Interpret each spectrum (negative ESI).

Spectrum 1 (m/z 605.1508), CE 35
563.186 68.0, 545.223 29.6, 473.095 32.1 (C19H21O14-), 443.231 6.0, 311.113 4.3 (C15H19O7-), 269.067 100.0 (C12H13O7-)
Assignment: The ion is C28H29O15-. (p = 0.97). Observed at 49.1 min.

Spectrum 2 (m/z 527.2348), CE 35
509.293 34.6, 508.502 8.2, 481.231 100.0 (C21H37O12- (CH2O2 lost)), 467.169 9.5, 447.296 5.3, 365.287 12.3, 351.232 10.9, 347.279 31.4, 337.145 7.6, 335.096 4.4
Assignment: The ion is C22H39O14-. (p = 0.91). Observed at 34.0 min.

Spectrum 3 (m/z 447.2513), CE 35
279.233 100.0 (C18H31O2-), 211.118 14.3
Assignment: Best ion formula, uncertain: C22H40O7P-. (p = 0.62). Observed at 94.4 min.
Possible structures for C22H41O7P [M-H]- (probability): CCCCCC=CCC=CCCCCCCCC(=O)OCC(O)COP(=O)(O)OC: 0.43; other: 0.57

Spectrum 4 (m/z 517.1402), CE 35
481.043 4.5, 475.427 21.7, 471.134 52.6 (C17H27O15- (CH2O2 lost)), 433.193 17.6, 387.179 39.9, 367.002 7.6, 343.333 6.9, 342.346 9.0, 340.983 22.7, 335.215 22.6, 218.838 4.9, 175.024 100.0 (C6H7O6-)
Assignment: The ion is C18H29O17-. (p = 0.92). Observed at 19.8 min.

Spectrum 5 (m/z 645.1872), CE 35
603.273 8.3, 585.180 100.0 (C31H30F3NO5S-•), 567.211 30.5 (C31H30F3N2O5- (CH2O2S lost)), 513.163 36.2, 453.138 13.8
Assignment: Level 4: C32H33F3N2O7S | [M-H]-. Observed at 25.5 min.

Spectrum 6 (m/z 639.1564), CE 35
519.062 9.1 (C19H19O17-), 477.143 100.0 (C23H25O11-), 315.071 12.8 (C13H15O9-)
Assignment: The ion is C28H31O17-. (p = 0.93). Observed at 37.2 min.

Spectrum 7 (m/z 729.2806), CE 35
711.183 12.8, 684.807 7.6, 683.173 11.6, 669.263 9.6 (C35H44BrF2N4O2- (C2H4O2 lost)), 655.521 4.5, 641.447 5.0, 611.871 4.7, 609.337 6.0, 566.952 10.9, 531.194 14.6, 523.202 8.4, 369.225 8.3, 359.172 100.0, 204.946 10.3 (C7H4BrF2-)
Assignment: Ion C37H48BrF2N4O4-; neutral C37H49BrF2N4O4, RDBE 14; structure open. Observed at 33.1 min.

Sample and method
Listed for the study as a whole: Petroselinum crispum, blank sample
MS platform: LTQ-FT (Thermo Fisher Scientific)
Run details: cultivar: Paramount; tissue: shoot; organism: Petroselinum crispum; treatment: greenhouse grown, 15N labeled
Title: LC-MS analysis of parsley
Repository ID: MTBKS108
